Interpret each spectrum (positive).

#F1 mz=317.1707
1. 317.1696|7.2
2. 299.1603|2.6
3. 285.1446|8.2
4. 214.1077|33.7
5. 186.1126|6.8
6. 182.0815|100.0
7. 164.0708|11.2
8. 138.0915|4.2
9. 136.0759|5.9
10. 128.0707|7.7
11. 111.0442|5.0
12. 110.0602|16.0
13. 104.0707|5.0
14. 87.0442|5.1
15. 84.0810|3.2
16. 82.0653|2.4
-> C14H25N2O6+; most likely C14H24N2O6 as [M+H]+. No structure assigned. (p = 0.95). Retention time: 3.6 min.
Peaks:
m/z 87.0442 C4H7O2+
m/z 104.0707 C4H10NO2+
m/z 110.0602 C6H8NO+
m/z 111.0442 C6H7O2+
m/z 128.0707 C6H10NO2+
m/z 136.0759 C8H10NO+
m/z 138.0915 C8H12NO+
m/z 164.0708 C9H10NO2+
m/z 182.0815 C9H12NO3+
m/z 186.1126 C9H16NO3+
m/z 214.1077 C10H16NO4+
m/z 285.1446 C13H21N2O5+ (CH4O lost)
m/z 317.1696 precursor
Ranked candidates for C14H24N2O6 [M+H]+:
4-{5-[(3-carboxypropyl)carbamoyl]pentanamido}butanoic acid, O=C(O)CCCNC(=O)CCCCC(=O)NCCCC(=O)O: 0.19
COC(=O)CCNC(=O)CCCCC(=O)NCCC(=O)OC (in silico): 0.15
none of these: 0.66

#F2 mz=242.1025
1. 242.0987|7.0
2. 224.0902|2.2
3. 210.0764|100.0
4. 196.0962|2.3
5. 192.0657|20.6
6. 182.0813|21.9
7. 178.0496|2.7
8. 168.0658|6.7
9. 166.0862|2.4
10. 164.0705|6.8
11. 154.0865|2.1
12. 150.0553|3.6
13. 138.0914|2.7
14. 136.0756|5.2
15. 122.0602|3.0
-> C11H16NO5+; most likely C11H15NO5 as [M+H]+. No structure assigned. (p = 0.89). Retention time: 3.8 min.
Peaks:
m/z 136.0756 C8H10NO+
m/z 164.0705 C9H10NO2+ (C2H6O3 lost)
m/z 168.0658 C8H10NO3+ (C3H6O2 lost)
m/z 182.0813 C9H12NO3+ (C2H4O2 lost)
m/z 192.0657 C10H10NO3+ (CH6O2 lost)
m/z 210.0764 C10H12NO4+ (CH4O lost)

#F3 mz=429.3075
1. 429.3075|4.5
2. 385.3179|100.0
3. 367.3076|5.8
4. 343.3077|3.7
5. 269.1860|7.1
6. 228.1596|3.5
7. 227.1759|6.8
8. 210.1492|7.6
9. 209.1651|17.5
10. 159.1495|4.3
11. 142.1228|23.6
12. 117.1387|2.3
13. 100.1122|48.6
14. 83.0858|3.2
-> C21H41N4O5+; most likely C21H40N4O5 as [M+H]+. No structure assigned. Class: Fatty Acyls. (p = 0.95). Retention time: 3.3 min.
Peaks:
m/z 100.1122 C6H14N+
m/z 142.1228 C8H16NO+
m/z 159.1495 C8H19N2O+
m/z 209.1651 C12H21N2O+
m/z 210.1492 C12H20NO2+
m/z 227.1759 C12H23N2O2+
m/z 269.1860 C14H25N2O3+
m/z 367.3076 C20H39N4O2+ (CH2O3 lost)
m/z 385.3179 C20H41N4O3+ (CO2 lost)
m/z 429.3075 precursor

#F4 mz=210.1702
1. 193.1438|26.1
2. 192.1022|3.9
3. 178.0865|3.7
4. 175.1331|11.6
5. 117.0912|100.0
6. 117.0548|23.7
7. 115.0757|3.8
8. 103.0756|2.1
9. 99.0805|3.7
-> C9H24NO4+; most likely C9H20O4 as [M+NH4]+. No structure assigned. Class: Organooxygen compounds. (p = 0.96). Retention time: 3.3 min.
Peaks:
m/z 117.0912 C6H13O2+ (C3H11NO2 lost)
m/z 175.1331 C9H19O3+ (H2O + NH3 lost)
m/z 193.1438 C9H21O4+ (NH3 lost)

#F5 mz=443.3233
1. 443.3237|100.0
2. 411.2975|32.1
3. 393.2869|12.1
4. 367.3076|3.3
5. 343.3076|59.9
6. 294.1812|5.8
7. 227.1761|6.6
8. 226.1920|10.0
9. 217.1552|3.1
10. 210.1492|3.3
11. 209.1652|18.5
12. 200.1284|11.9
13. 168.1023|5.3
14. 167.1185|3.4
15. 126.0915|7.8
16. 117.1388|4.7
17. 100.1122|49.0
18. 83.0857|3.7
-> C22H43N4O5+; most likely C22H42N4O5 as [M+H]+. No structure assigned. Class: Carboxylic acids and derivatives. (p = 0.97). Retention time: 3.7 min.
Peaks:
m/z 83.0857 C6H11+
m/z 100.1122 C6H14N+
m/z 117.1388 C6H17N2+
m/z 126.0915 C7H12NO+
m/z 167.1185 C9H15N2O+
m/z 168.1023 C9H14NO2+
m/z 200.1284 C10H18NO3+
m/z 209.1652 C12H21N2O+
m/z 210.1492 C12H20NO2+
m/z 217.1552 C10H21N2O3+
m/z 226.1920 C12H24N3O+
m/z 227.1761 C12H23N2O2+
m/z 343.3076 C18H39N4O2+
m/z 367.3076 C20H39N4O2+ (C2H4O3 lost)
m/z 393.2869 C21H37N4O3+ (CH6O2 lost)
m/z 411.2975 C21H39N4O4+ (CH4O lost)
m/z 443.3237 precursor
Ranked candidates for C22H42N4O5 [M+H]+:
COC(=O)CC(=O)NCCCCCCNC(=O)CCCCC(=O)NCCCCCCN (in silico): 0.16
none of these: 0.84

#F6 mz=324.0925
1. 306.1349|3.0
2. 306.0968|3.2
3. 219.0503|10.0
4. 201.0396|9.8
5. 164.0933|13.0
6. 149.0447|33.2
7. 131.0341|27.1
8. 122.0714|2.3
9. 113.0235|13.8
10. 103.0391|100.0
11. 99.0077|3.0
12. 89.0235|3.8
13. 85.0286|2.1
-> Composition C11H18NO10+; not identified further. Class: Carboxylic acids and derivatives. (p = 0.99). Retention time: 3.3 min.
Peaks:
m/z 103.0391 C4H7O3+
m/z 113.0235 C5H5O3+
m/z 131.0341 C5H7O4+
m/z 149.0447 C5H9O5+
m/z 201.0396 C8H9O6+
m/z 219.0503 C8H11O7+

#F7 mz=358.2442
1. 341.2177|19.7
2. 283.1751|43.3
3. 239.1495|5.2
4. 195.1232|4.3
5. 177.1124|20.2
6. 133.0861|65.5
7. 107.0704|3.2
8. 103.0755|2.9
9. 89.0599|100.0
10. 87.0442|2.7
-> C15H36NO8+; most likely C15H32O8 as [M+NH4]+. No structure assigned. Class: Organooxygen compounds. (p = 0.98). Retention time: 3.7 min.
Peaks:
m/z 89.0599 C4H9O2+
m/z 133.0861 C6H13O3+
m/z 177.1124 C8H17O4+
m/z 195.1232 C8H19O5+
m/z 239.1495 C10H23O6+
m/z 283.1751 C12H27O7+ (C3H9NO lost)
m/z 341.2177 C15H33O8+ (NH3 lost)
Ranked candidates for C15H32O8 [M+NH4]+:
COCCOCCOCCOCCOCCOCCOCCO: 0.30
OCCCOCCOCCOCCOCCOCCOCCO: 0.19
CC(O)COCCOCCOCCOCCOCCOCCO: 0.17
CC(CO)OCCOCCOCCOCCOCCOCCO (in silico): 0.03
none of these: 0.31

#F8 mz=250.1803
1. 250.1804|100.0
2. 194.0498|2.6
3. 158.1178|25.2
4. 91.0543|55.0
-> C15H24NO2+; most likely C15H24NO2 as [M]+. No structure assigned. (p = 0.91). Retention time: 3.6 min.
Peaks:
m/z 91.0543 C7H7+
m/z 158.1178 C8H16NO2+ (C7H8 lost)
m/z 250.1804 precursor
Ranked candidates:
C[N+](C)(CCCCCC(=O)O)Cc1ccccc1 as [M]+ (in silico): 0.21
8-(benzylamino)octanoic acid, O=C(O)CCCCCCCNCc1ccccc1 as [M+H]+: 0.03
none of these: 0.76

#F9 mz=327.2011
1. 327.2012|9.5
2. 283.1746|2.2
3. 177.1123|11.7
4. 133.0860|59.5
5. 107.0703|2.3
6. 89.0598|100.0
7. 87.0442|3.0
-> Composition C14H31O8+; not identified further. Class: Organooxygen compounds. (p = 1.00). Retention time: 3.2 min.
Peaks:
m/z 89.0598 C4H9O2+
m/z 133.0860 C6H13O3+
m/z 177.1123 C8H17O4+
m/z 327.2012 precursor

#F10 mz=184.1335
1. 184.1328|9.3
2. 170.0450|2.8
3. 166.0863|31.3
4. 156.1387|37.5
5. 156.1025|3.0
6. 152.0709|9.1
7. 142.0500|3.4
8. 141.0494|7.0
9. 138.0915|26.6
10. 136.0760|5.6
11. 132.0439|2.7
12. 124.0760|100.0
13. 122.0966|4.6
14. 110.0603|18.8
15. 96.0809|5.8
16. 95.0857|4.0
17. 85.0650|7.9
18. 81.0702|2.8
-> Composition C10H18NO2+; not identified further. (p = 0.99). Retention time: 3.9 min.
Peaks:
m/z 85.0650 C5H9O+ (C5H9NO lost)
m/z 96.0809 C6H10N+ (C4H8O2 lost)
m/z 110.0603 C6H8NO+ (C4H10O lost)
m/z 122.0966 C8H12N+ (C2H6O2 lost)
m/z 124.0760 C7H10NO+ (C3H8O lost)
m/z 136.0760 C8H10NO+ (C2H8O lost)
m/z 138.0915 C8H12NO+ (C2H6O lost)
m/z 156.1387 C9H18NO+ (CO lost)
m/z 184.1328 precursor

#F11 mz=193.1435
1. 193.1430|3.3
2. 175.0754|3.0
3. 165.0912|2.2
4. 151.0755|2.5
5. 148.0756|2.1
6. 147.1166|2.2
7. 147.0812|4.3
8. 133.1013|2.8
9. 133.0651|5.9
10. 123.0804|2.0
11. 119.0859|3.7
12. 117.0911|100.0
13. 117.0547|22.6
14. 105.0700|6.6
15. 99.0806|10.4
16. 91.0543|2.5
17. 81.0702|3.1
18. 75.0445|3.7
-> C9H21O4+; most likely C9H20O4 as [M+H]+. No structure assigned. Class: Organooxygen compounds. (p = 0.97). Retention time: 3.3 min.
Peaks:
m/z 99.0806 C6H11O+ (C3H10O3 lost)
m/z 105.0700 C8H9+ (CH12O4 lost)
m/z 117.0911 C6H13O2+ (C3H8O2 lost)
m/z 193.1430 precursor

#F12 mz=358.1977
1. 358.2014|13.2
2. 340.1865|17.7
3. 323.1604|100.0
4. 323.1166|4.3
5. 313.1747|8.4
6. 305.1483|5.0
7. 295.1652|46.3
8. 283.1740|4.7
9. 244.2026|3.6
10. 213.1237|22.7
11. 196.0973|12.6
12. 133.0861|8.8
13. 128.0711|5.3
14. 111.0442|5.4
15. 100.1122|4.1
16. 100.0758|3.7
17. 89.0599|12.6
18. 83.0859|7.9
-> C16H28N3O6+; most likely C16H27N3O6 as [M+H]+. No structure assigned. (p = 0.72). Retention time: 3.6 min.
Peaks:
m/z 83.0859 C6H11+
m/z 89.0599 C4H9O2+
m/z 100.1122 C6H14N+
m/z 111.0442 C6H7O2+
m/z 128.0711 C6H10NO2+
m/z 133.0861 C6H13O3+
m/z 196.0973 C10H14NO3+
m/z 213.1237 C10H17N2O3+
m/z 295.1652 C15H23N2O4+ (CH5NO2 lost)
m/z 323.1604 C16H23N2O5+ (H2O + NH3 lost)
m/z 340.1865 C16H26N3O5+ (H2O lost)
m/z 358.2014 precursor

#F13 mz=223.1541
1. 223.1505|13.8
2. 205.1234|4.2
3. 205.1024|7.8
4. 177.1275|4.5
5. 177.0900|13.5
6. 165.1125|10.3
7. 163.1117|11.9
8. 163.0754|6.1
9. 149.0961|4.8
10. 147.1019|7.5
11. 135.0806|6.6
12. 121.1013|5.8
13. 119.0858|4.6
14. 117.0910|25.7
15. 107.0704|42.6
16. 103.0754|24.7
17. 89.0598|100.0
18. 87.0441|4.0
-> C10H23O5+; most likely C10H22O5 as [M+H]+. No structure assigned. Class: Organooxygen compounds. (p = 0.95). Retention time: 3.2 min.
Peaks:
m/z 87.0441 C4H7O2+
m/z 89.0598 C4H9O2+
m/z 103.0754 C5H11O2+
m/z 107.0704 C4H11O3+
m/z 117.0910 C6H13O2+
m/z 119.0858 C9H11+
m/z 121.1013 C9H13+
m/z 135.0806 C9H11O+ (CH12O4 lost)
m/z 147.1019 C7H15O3+ (C3H8O2 lost)
m/z 165.1125 C7H17O4+ (C3H6O lost)
Ranked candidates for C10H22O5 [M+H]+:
CC(O)COC(C)COCCOCCO (in silico): 0.16
2-[2-[2-(2-hydroxyethoxy)ethoxy]propoxy]propan-1-ol, CC(CO)OCC(C)OCCOCCO: 0.08
CC(CO)OC(C)COCCOCCO (in silico): 0.03
none of these: 0.73

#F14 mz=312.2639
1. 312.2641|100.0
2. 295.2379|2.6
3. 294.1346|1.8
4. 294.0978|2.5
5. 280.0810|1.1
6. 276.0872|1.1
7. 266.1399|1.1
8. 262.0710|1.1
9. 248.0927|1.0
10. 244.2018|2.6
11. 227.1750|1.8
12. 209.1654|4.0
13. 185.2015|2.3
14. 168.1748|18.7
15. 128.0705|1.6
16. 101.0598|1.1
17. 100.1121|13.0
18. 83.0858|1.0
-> Composition C17H34N3O2+; not identified further. (p = 0.97). Retention time: 3.2 min.
Peaks:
m/z 83.0858 C6H11+
m/z 100.1121 C6H14N+
m/z 101.0598 C5H9O2+
m/z 128.0705 C6H10NO2+
m/z 168.1748 C11H22N+
m/z 185.2015 C11H25N2+
m/z 209.1654 C12H21N2O+
m/z 227.1750 C12H23N2O2+ (C5H11N lost)
m/z 244.2018 C12H26N3O2+ (C5H8 lost)
m/z 295.2379 C17H31N2O2+ (NH3 lost)
m/z 312.2641 precursor

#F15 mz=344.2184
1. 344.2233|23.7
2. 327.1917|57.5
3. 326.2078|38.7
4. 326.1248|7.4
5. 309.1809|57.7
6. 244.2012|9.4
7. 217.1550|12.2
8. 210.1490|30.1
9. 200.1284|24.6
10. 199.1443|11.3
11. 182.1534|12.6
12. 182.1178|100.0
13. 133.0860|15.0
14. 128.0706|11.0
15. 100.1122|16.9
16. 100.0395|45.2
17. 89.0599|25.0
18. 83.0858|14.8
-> C16H30N3O5+; most likely C16H29N3O5 as [M+H]+. No structure assigned. (p = 0.94). Retention time: 3.4 min.
Peaks:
m/z 83.0858 C6H11+
m/z 89.0599 C4H9O2+
m/z 100.0395 C4H6NO2+
m/z 100.1122 C6H14N+
m/z 128.0706 C6H10NO2+
m/z 133.0860 C6H13O3+
m/z 182.1178 C10H16NO2+
m/z 182.1534 C11H20NO+
m/z 199.1443 C10H19N2O2+
m/z 200.1284 C10H18NO3+
m/z 210.1490 C12H20NO2+
m/z 217.1550 C10H21N2O3+
m/z 244.2012 C12H26N3O2+
m/z 309.1809 C16H25N2O4+ (H2O + NH3 lost)
m/z 326.2078 C16H28N3O4+ (H2O lost)
m/z 327.1917 C16H27N2O5+ (NH3 lost)

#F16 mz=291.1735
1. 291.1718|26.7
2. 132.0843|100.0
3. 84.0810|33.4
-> C13H27N2O3S+; most likely C13H26N2O3S as [M+H]+. No structure assigned. Class: Carboxylic acids and derivatives. (p = 1.00). Retention time: 3.6 min.
Peaks:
m/z 84.0810 C5H10N+
m/z 132.0843 C6H14NS+
m/z 291.1718 precursor

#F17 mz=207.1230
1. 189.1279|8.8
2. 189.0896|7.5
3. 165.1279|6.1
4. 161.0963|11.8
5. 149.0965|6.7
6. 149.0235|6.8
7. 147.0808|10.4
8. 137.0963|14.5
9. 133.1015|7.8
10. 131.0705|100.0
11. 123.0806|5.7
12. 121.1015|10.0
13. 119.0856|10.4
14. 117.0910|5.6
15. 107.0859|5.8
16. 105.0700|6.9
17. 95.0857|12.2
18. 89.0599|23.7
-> C9H19O5+; most likely C9H18O5 as [M+H]+. No structure assigned. (p = 0.96). Retention time: 3.9 min.
Peaks:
m/z 89.0599 C4H9O2+
m/z 95.0857 C7H11+
m/z 105.0700 C8H9+
m/z 107.0859 C8H11+
m/z 117.0910 C6H13O2+ (C3H6O3 lost)
m/z 123.0806 C8H11O+ (CH8O4 lost)
m/z 131.0705 C6H11O3+ (C3H8O2 lost)

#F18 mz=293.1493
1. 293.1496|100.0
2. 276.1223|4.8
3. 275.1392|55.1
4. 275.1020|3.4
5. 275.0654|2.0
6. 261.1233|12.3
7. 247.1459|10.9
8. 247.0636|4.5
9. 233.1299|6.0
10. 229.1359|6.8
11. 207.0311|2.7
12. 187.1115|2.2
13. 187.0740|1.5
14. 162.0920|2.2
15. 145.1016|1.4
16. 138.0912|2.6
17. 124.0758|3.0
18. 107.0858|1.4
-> Composition C15H21N2O4+; not identified further. (p = 1.00). Retention time: 3.4 min.
Peaks:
m/z 124.0758 C7H10NO+
m/z 138.0912 C8H12NO+
m/z 162.0920 C10H12NO+
m/z 261.1233 C14H17N2O3+ (CH4O lost)
m/z 275.1392 C15H19N2O3+ (H2O lost)
m/z 276.1223 C15H18NO4+ (NH3 lost)
m/z 293.1496 precursor

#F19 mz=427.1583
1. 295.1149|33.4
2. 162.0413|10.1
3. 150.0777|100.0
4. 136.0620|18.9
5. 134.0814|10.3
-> C16H23N6O8+; most likely C16H22N6O8 as [M+H]+. No structure assigned. Class: Purine nucleosides. (p = 0.97). Retention time: 3.4 min.
Peaks:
m/z 134.0814 C5H12NO3+
m/z 136.0620 C5H6N5+
m/z 150.0777 C6H8N5+
m/z 162.0413 C6H4N5O+
m/z 295.1149 C11H15N6O4+
Ranked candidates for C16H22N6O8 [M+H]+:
COC(=O)C(NC(=O)Nc1ncnc2c1ncn2C1OC(CO)C(O)C1O)C(C)O (in silico): 0.15
CCC(O)C(NC(=O)Nc1ncnc2c1ncn2C1OC(CO)C(O)C1O)C(=O)O: 0.06
CC(O)C(C(=O)O)N(C)C(=O)Nc1ncnc2c1ncn2C1OC(CO)C(O)C1O (in silico): 0.03
none of these: 0.76

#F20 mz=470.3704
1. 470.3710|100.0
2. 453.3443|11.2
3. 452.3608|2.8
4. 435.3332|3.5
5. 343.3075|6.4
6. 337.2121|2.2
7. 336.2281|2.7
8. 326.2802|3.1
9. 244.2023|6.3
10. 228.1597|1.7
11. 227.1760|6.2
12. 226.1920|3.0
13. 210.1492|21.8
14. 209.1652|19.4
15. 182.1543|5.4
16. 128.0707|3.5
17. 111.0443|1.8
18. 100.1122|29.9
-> C24H48N5O4+; most likely C24H47N5O4 as [M+H]+. No structure assigned. (p = 0.99). Retention time: 3.4 min.
Peaks:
m/z 100.1122 C6H14N+
m/z 111.0443 C6H7O2+
m/z 128.0707 C6H10NO2+
m/z 182.1543 C11H20NO+
m/z 209.1652 C12H21N2O+
m/z 210.1492 C12H20NO2+
m/z 226.1920 C12H24N3O+
m/z 227.1760 C12H23N2O2+
m/z 228.1597 C12H22NO3+
m/z 244.2023 C12H26N3O2+
m/z 326.2802 C18H36N3O2+
m/z 343.3075 C18H39N4O2+
m/z 435.3332 C24H43N4O3+ (H2O + NH3 lost)
m/z 452.3608 C24H46N5O3+ (H2O lost)
m/z 453.3443 C24H45N4O4+ (NH3 lost)
m/z 470.3710 precursor

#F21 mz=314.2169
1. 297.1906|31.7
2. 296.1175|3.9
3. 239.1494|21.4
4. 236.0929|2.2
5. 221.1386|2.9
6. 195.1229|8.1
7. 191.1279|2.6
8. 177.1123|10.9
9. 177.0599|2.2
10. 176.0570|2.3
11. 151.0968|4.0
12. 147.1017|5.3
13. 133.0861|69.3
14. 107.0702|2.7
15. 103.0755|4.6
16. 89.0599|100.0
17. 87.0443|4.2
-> C13H32NO7+; most likely C13H28O7 as [M+NH4]+. No structure assigned. (p = 0.98). Retention time: 3.4 min.
Peaks:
m/z 87.0443 C4H7O2+
m/z 89.0599 C4H9O2+
m/z 103.0755 C5H11O2+
m/z 133.0861 C6H13O3+
m/z 147.1017 C7H15O3+
m/z 195.1229 C8H19O5+
m/z 239.1494 C10H23O6+ (C3H9NO lost)
m/z 297.1906 C13H29O7+ (NH3 lost)

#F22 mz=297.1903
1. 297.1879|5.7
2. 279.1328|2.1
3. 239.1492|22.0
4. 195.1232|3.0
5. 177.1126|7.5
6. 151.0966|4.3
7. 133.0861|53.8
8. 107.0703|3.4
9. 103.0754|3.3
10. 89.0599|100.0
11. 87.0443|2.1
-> C13H29O7+; most likely C13H28O7 as [M+H]+. No structure assigned. Class: Organooxygen compounds. (p = 0.99). Retention time: 3.4 min.
Peaks:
m/z 89.0599 C4H9O2+
m/z 133.0861 C6H13O3+
m/z 151.0966 C6H15O4+
m/z 177.1126 C8H17O4+
m/z 239.1492 C10H23O6+ (C3H6O lost)
m/z 297.1879 precursor

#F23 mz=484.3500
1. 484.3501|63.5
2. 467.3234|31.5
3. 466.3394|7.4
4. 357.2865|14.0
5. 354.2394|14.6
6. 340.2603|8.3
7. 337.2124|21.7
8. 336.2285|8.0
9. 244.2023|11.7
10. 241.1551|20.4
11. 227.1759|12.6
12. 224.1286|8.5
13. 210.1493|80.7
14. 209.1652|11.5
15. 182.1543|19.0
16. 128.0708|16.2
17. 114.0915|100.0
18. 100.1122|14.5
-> C24H46N5O5+; most likely C24H45N5O5 as [M+H]+. No structure assigned. (p = 0.98). Retention time: 3.9 min.
Peaks:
m/z 100.1122 C6H14N+
m/z 114.0915 C6H12NO+
m/z 128.0708 C6H10NO2+
m/z 182.1543 C11H20NO+
m/z 209.1652 C12H21N2O+
m/z 210.1493 C12H20NO2+
m/z 224.1286 C12H18NO3+
m/z 227.1759 C12H23N2O2+
m/z 241.1551 C12H21N2O3+
m/z 244.2023 C12H26N3O2+
m/z 336.2285 C18H30N3O3+
m/z 337.2124 C18H29N2O4+
m/z 340.2603 C18H34N3O3+
m/z 354.2394 C18H32N3O4+
m/z 357.2865 C18H37N4O3+
m/z 466.3394 C24H44N5O4+ (H2O lost)
m/z 467.3234 C24H43N4O5+ (NH3 lost)
m/z 484.3501 precursor

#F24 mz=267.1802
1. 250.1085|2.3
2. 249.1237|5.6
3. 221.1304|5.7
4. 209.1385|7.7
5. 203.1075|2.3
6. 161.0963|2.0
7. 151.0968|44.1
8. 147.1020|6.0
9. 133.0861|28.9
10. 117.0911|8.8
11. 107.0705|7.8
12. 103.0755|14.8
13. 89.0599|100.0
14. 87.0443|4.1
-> C12H27O6+; most likely C12H26O6 as [M+H]+. No structure assigned. Class: Organooxygen compounds. (p = 0.93). Retention time: 3.6 min.
Peaks:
m/z 87.0443 C4H7O2+
m/z 89.0599 C4H9O2+
m/z 103.0755 C5H11O2+
m/z 107.0705 C4H11O3+
m/z 117.0911 C6H13O2+
m/z 133.0861 C6H13O3+
m/z 147.1020 C7H15O3+
m/z 151.0968 C6H15O4+
m/z 209.1385 C9H21O5+ (C3H6O lost)
Ranked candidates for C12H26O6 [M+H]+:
CC(CO)OCC(C)OCCOCCOCCO (in silico): 0.08
CC(CO)OC(C)COCCOCCOCCO (in silico): 0.04
CC(O)COC(C)COCCOCCOCCO (in silico): 0.03
none of these: 0.85

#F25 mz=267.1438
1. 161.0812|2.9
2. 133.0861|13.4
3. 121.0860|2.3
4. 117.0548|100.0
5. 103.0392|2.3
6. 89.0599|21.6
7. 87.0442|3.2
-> Composition C11H23O7+; not identified further. Class: Carboxylic acids and derivatives. (p = 1.00). Retention time: 3.3 min.
Peaks:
m/z 89.0599 C4H9O2+
m/z 117.0548 C5H9O3+
m/z 133.0861 C6H13O3+

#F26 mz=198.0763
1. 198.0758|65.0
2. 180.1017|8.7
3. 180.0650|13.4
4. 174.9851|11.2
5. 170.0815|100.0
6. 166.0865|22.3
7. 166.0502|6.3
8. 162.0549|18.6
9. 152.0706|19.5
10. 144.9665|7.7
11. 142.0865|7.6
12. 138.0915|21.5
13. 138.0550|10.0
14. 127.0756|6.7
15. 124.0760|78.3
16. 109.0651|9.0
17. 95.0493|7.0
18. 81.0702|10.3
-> Composition C9H12NO4+; not identified further. (p = 1.00). Retention time: 3.5 min.
Peaks:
m/z 81.0702 C6H9+
m/z 95.0493 C6H7O+
m/z 109.0651 C7H9O+ (C2H3NO3 lost)
m/z 124.0760 C7H10NO+ (C2H2O3 lost)
m/z 127.0756 C7H11O2+ (C2HNO2 lost)
m/z 138.0550 C7H8NO2+ (C2H4O2 lost)
m/z 142.0865 C7H12NO2+ (C2O2 lost)
m/z 152.0706 C8H10NO2+ (CH2O2 lost)
m/z 162.0549 C9H8NO2+ (2 H2O lost)
m/z 166.0502 C8H8NO3+ (CH4O lost)
m/z 170.0815 C8H12NO3+ (CO lost)
m/z 180.0650 C9H10NO3+ (H2O lost)
m/z 198.0758 precursor

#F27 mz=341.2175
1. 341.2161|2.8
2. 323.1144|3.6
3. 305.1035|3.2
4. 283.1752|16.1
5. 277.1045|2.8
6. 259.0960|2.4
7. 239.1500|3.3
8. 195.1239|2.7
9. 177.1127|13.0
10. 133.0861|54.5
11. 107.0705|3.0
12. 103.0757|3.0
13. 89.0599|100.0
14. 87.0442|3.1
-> C15H33O8+; most likely C15H32O8 as [M+H]+. No structure assigned. Class: Organooxygen compounds. (p = 0.97). Retention time: 3.7 min.
Peaks:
m/z 89.0599 C4H9O2+
m/z 133.0861 C6H13O3+
m/z 177.1127 C8H17O4+
m/z 283.1752 C12H27O7+ (C3H6O lost)
m/z 341.2161 precursor
Ranked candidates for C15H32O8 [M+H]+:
CC(O)COCCOCCOCCOCCOCCOCCO: 0.26
COCCOCCOCCOCCOCCOCCOCCO: 0.21
OCCCOCCOCCOCCOCCOCCOCCO: 0.10
CC(CO)OCCOCCOCCOCCOCCOCCO (in silico): 0.08
none of these: 0.35

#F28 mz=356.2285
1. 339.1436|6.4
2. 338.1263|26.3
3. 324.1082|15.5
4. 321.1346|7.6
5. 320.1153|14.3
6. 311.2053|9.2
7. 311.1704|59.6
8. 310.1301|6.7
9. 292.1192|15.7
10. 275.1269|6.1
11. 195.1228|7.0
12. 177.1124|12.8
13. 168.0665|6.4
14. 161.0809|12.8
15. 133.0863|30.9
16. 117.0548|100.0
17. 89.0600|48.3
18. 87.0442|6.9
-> C15H34NO8+; most likely C15H30O8 as [M+NH4]+. No structure assigned. (p = 0.93). Retention time: 3.8 min.
Peaks:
m/z 87.0442 C4H7O2+
m/z 89.0600 C4H9O2+
m/z 117.0548 C5H9O3+
m/z 133.0863 C6H13O3+
m/z 161.0809 C7H13O4+
m/z 168.0665 C8H10NO3+
m/z 177.1124 C8H17O4+
m/z 195.1228 C8H19O5+
m/z 311.1704 C13H27O8+ (C2H7N lost)

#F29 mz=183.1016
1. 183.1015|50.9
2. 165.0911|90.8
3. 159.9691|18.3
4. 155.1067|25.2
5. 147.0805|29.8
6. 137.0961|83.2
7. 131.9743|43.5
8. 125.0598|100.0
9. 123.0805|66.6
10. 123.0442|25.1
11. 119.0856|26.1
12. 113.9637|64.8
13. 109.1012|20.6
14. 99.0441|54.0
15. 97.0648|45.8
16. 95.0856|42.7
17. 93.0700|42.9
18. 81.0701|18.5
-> Composition C10H15O3+; not identified further. (p = 1.00). Retention time: 3.2 min.
Peaks:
m/z 81.0701 C6H9+
m/z 93.0700 C7H9+ (C3H6O3 lost)
m/z 95.0856 C7H11+ (C3H4O3 lost)
m/z 97.0648 C6H9O+ (C4H6O2 lost)
m/z 99.0441 C5H7O2+ (C5H8O lost)
m/z 109.1012 C8H13+ (C2H2O3 lost)
m/z 119.0856 C9H11+ (CH2O2 + H2O lost)
m/z 123.0442 C7H7O2+ (C3H8O lost)
m/z 123.0805 C8H11O+ (C2H4O2 lost)
m/z 125.0598 C7H9O2+ (C3H6O lost)
m/z 137.0961 C9H13O+ (CH2O2 lost)
m/z 147.0805 C10H11O+ (2 H2O lost)
m/z 155.1067 C9H15O2+ (CO lost)
m/z 165.0911 C10H13O2+ (H2O lost)
m/z 183.1015 precursor

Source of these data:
Organism or sample type: Pseudo-nitzschia delicatissima
Acquired on: Q-Exactive
Material: culture dissolved organic matter
Extract: filtered (DOM)
Dataset: Pseudonitzschia Metabolomes
Tags: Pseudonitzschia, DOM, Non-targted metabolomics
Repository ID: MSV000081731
